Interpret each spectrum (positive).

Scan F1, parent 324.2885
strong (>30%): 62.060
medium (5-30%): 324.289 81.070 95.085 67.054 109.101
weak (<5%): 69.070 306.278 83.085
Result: Main product ions: 109.101 C8H13+, 95.085 C7H11+, 81.070 C6H9+, 69.070 C5H9+, 67.054 C5H7+, 62.060 C2H8NO+. Lipid NAE 18:2 (C20H37NO2, [M+H]+); chains and positions are not fixed. Estimated probability 0.97. Retention 7.4 min.

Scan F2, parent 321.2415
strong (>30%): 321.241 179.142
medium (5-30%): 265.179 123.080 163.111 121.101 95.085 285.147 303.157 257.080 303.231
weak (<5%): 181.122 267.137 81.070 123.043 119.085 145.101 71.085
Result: Main product ions: 265.179 C16H25O3+, 179.142 C12H19O+. Ion formula C20H33O3+; adduct and structure open. Estimated probability 1.00. Retention 7.4 min.

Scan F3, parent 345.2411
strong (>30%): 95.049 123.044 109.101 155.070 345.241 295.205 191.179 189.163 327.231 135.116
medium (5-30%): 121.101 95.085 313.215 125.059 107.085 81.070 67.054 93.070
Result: Assigned ions: 123.044 C7H7O2+, 109.101 C8H13+, 95.049 C6H7O+. Ion formula C22H33O3+; adduct and structure open. Estimated probability 1.00. Retention 7.4 min.

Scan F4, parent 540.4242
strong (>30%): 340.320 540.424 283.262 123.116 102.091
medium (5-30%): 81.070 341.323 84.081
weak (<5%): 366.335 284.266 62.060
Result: Assigned ions: 340.320 C21H42NO2+, 283.262 C18H35O2+, 123.116 C9H15+, 102.091 C5H12NO+. Ion formula C31H58NO6+; adduct and structure open. Estimated probability 0.99. Retention 7.4 min.

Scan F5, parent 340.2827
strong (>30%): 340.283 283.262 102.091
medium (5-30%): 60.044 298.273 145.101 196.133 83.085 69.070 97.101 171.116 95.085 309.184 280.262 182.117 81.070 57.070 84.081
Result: Assigned ions: 283.262 C18H35O2+, 102.091 C5H12NO+, 60.044 C2H6NO+. Ion formula C20H38NO3+; adduct and structure open. Estimated probability 0.94. Retention 7.4 min.

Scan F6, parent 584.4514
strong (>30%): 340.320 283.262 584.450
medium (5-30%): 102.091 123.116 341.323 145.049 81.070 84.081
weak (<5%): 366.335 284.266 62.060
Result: Main product ions: 340.320 C21H42NO2+, 283.262 C18H35O2+, 123.116 C9H15+, 102.091 C5H12NO+. C33H62NO7+; most likely C33H61NO7 as [M+H]+. No structure assigned. Estimated probability 0.93. Retention 7.4 min.
Possible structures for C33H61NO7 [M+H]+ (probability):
  CCCCCCCCCCCCCCCC(=O)OCCN1C(C)(C)CC(OC(=O)CCC(=O)OCCO)CC1(C)C (in silico): 0.19
  something else: 0.81

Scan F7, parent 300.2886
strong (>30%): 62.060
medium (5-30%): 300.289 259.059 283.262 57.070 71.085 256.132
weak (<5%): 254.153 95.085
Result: Neutral formula C18H37NO2 ([M+H]+); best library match Palmitoylethanolamide, SMILES CCCCCCCCCCCCCCCC(=O)NCCO. Chain, branch and double-bond positions are not determined. Retention 7.5 min.

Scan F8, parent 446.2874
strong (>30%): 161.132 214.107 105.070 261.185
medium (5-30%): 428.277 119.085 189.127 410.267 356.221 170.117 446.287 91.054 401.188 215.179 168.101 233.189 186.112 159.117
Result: C26H40NO5+; most likely C26H39NO5 as [M+H]+. No structure assigned. Estimated probability 0.95. Retention 7.5 min.

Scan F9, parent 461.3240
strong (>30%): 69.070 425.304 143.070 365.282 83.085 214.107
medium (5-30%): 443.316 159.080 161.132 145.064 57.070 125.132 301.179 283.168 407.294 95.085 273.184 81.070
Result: Fragment formulas: 425.304 C28H41O3+, 365.282 C26H37O+, 143.070 C7H11O3+, 69.070 C5H9+. Ion formula C28H45O5+; adduct and structure open. Estimated probability 0.99. Retention 7.5 min.

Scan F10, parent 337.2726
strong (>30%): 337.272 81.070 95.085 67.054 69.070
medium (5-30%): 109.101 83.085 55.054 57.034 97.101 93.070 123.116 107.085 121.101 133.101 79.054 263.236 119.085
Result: Fragment formulas: 95.085 C7H11+, 81.070 C6H9+, 67.054 C5H7+. Ion formula C21H37O3+; adduct and structure open. Estimated probability 1.00. Retention 7.5 min.

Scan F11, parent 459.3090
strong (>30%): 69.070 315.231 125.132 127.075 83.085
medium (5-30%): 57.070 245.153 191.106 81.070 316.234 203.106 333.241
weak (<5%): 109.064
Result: Assigned ions: 315.231 C21H31O2+, 127.075 C7H11O2+, 125.132 C9H17+, 83.085 C6H11+, 69.070 C5H9+, 57.070 C4H9+. Ion formula C28H43O5+; adduct and structure open. Likely class: Prenol lipids. Estimated probability 0.98. Retention 7.6 min.

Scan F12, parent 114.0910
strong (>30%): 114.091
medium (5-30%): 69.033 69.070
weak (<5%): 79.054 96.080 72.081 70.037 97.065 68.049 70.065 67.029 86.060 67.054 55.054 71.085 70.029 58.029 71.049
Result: Assigned ions: 97.065 C6H9O+, 96.080 C6H10N+, 79.054 C6H7+, 72.081 C4H10N+, 69.070 C5H9+, 69.033 C4H5O+. Ion formula C6H12NO+; adduct and structure open. Estimated probability 1.00. Retention 7.6 min.

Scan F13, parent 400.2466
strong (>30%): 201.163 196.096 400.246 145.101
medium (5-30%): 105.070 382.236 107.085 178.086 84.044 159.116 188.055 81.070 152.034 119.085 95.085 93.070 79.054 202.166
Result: Peaks explained: 201.163 C15H21+, 196.096 C10H14NO3+, 145.101 C11H13+. Level 3: C24H33NO4 | [M+H]+ | Altersetin or isomer | CC=CC=CC1C=CC2CC(C)CCC2C1(C)C(O)=C1C(=O)C(C(C)O)N=C1O The isomer CC=CC=CC1C=CC2CC(C)CCC2C1(C)C(=O)c1c(O)[nH]c(C(C)O)c1O fits about as well. Retention 7.6 min.

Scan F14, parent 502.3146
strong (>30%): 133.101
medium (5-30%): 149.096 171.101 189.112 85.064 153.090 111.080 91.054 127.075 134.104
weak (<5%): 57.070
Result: Main product ions: 189.112 C9H17O4+, 171.101 C9H15O3+, 153.090 C9H13O2+, 149.096 C10H13O+, 133.101 C10H13+, 85.064 C5H9O+. [M+NH4]+ of C29H40O6; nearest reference CCCc1ccc(C2OC(C(O)CO)C3OC(c4ccc(CCC)cc4)OC(CCC)C3O2)cc1, or a close isomer. Retention 7.6 min.

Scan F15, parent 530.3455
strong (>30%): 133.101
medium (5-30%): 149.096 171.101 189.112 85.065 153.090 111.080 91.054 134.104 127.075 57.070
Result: Peaks explained: 189.112 C9H17O4+, 171.101 C9H15O3+, 153.090 C9H13O2+, 149.096 C10H13O+, 133.101 C10H13+, 85.065 C5H9O+. Ion formula C31H48NO6+; adduct and structure open. Estimated probability 0.97. Retention 7.6 min.

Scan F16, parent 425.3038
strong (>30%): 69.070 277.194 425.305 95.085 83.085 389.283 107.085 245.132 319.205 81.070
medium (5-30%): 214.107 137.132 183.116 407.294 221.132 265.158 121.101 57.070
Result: Assigned ions: 277.194 C21H25+, 69.070 C5H9+. Ion formula C28H41O3+; adduct and structure open. Estimated probability 0.97. Retention 7.7 min.

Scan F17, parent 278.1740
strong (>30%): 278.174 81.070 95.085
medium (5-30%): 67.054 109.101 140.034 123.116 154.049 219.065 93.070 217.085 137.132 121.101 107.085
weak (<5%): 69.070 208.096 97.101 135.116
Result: Assigned ions: 109.101 C8H13+, 95.085 C7H11+, 81.070 C6H9+, 67.054 C5H7+. C16H24NO3+; most likely C16H23NO3 as [M+H]+. No structure assigned. Estimated probability 0.98. Retention 7.7 min.
Possible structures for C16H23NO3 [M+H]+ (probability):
  Cordypyridone B, C=CC1(C)CC(C)CC(C)C1c1c(O)ccn(O)c1=O: 0.18
  CC1CC(C)C2c3c(ccn(O)c3=O)OC(C)C2(C)C1: 0.08
  Asperpyridone A, COn1ccc2c(c1=O)C1C(C)CC(C)CC1C(C)O2: 0.04
  Hypocrellutin A, CC1CC(C)C2c3c(ccn(O)c3=O)OC(C)(C1)C2C: 0.04
  Methyl pyridoxatin, C=CC1CC(C)CC(C)C1c1c(O)ccn(OC)c1=O: 0.03
  something else: 0.63

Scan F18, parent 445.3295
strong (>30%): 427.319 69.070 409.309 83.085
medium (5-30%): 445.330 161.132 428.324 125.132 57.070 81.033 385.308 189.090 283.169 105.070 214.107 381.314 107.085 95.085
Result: Ion formula C28H45O4+; adduct and structure open. Estimated probability 1.00. Retention 7.7 min.

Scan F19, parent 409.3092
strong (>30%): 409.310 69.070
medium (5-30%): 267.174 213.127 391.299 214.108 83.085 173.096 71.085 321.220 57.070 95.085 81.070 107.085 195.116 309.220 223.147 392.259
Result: Main product ions: 391.299 C28H39O+, 267.174 C19H23O+, 213.127 C15H17O+, 173.096 C12H13O+, 83.085 C6H11+, 69.070 C5H9+. Tentative composition C28H41O2+. Estimated probability 0.56. Retention 7.7 min.

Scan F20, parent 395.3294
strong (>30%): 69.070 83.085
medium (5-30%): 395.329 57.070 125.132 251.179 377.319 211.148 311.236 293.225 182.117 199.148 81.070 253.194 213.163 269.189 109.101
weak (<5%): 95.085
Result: Ion formula C28H43O+; adduct and structure open. Estimated probability 1.00. Retention 7.8 min.

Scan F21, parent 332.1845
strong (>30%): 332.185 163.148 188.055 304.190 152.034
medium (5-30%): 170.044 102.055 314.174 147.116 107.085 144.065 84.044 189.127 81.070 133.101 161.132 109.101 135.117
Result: Main product ions: 314.174 C19H24NO3+, 304.190 C18H26NO3+, 170.044 C7H8NO4+, 163.148 C12H19+, 152.034 C7H6NO3+, 102.055 C4H8NO2+. Ion formula C19H26NO4+; adduct and structure open. Estimated probability 1.00. Retention 7.8 min.

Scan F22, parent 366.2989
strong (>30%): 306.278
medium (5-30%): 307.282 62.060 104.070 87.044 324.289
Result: Fragments: 324.289 C20H38NO2+, 306.278 C20H36NO+, 104.070 C4H10NO2+, 87.044 C4H7O2+, 62.060 C2H8NO+. C22H40NO3+; most likely C22H39NO3 as [M+H]+. No structure assigned. Likely class: Fatty Acyls. Estimated probability 0.84. Retention 7.8 min.
Possible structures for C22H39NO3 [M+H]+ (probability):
  CCCCCC=CCC=CCCCCCCCC(=O)NCCOC(C)=O (in silico): 0.22
  something else: 0.78

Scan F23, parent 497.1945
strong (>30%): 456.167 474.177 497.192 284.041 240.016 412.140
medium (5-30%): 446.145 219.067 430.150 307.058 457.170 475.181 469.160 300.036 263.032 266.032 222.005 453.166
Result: No annotation. Retention 7.9 min.

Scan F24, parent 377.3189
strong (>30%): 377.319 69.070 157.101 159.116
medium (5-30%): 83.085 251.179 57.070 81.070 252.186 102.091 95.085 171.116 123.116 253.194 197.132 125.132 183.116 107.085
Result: Peaks explained: 157.101 C12H13+, 69.070 C5H9+. Ion formula C28H41+; adduct and structure open. Estimated probability 0.99. Retention 7.9 min.

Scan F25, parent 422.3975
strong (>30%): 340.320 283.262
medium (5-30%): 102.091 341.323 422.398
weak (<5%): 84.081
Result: Peaks explained: 340.320 C21H42NO2+, 283.262 C18H35O2+, 102.091 C5H12NO+, 84.081 C5H10N+. Ion formula C27H52NO2+; adduct and structure open. Estimated probability 0.96. Retention 7.9 min.

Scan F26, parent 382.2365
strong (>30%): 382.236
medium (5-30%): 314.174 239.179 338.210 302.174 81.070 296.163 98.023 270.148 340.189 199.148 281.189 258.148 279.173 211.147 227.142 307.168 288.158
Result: Ion formula C24H32NO3+; adduct and structure open. Estimated probability 1.00. Retention 7.9 min.

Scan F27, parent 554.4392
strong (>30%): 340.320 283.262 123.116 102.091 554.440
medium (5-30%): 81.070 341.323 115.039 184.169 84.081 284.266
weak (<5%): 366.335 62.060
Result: Fragment formulas: 340.320 C21H42NO2+, 283.262 C18H35O2+. Ion formula C32H60NO6+; adduct and structure open. Estimated probability 0.96. Retention 7.9 min.

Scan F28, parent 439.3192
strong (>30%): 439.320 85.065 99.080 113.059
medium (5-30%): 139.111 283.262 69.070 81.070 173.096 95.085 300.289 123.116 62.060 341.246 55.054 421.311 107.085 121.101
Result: Peaks explained: 283.262 C18H35O2+, 139.111 C9H15O+, 113.059 C6H9O2+, 99.080 C6H11O+, 85.065 C5H9O+, 69.070 C5H9+. Ion formula C29H43O3+; adduct and structure open. Estimated probability 0.99. Retention 7.9 min.

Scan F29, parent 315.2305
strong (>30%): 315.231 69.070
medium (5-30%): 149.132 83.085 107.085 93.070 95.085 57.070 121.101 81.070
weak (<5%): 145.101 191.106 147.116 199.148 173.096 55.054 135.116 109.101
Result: Assigned ions: 149.132 C11H17+, 69.070 C5H9+. Ion formula C21H31O2+; adduct and structure open. Estimated probability 1.00. Retention 8.0 min.

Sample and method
Sample origin: Alternaria
Instrument: Q Exactive
Material: fungal culture extract
Extract: ethyl acetate
Time: 3 weeks
Method: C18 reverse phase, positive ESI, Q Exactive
Data set: Chemical and Genetic Fungal Diversity
Accession: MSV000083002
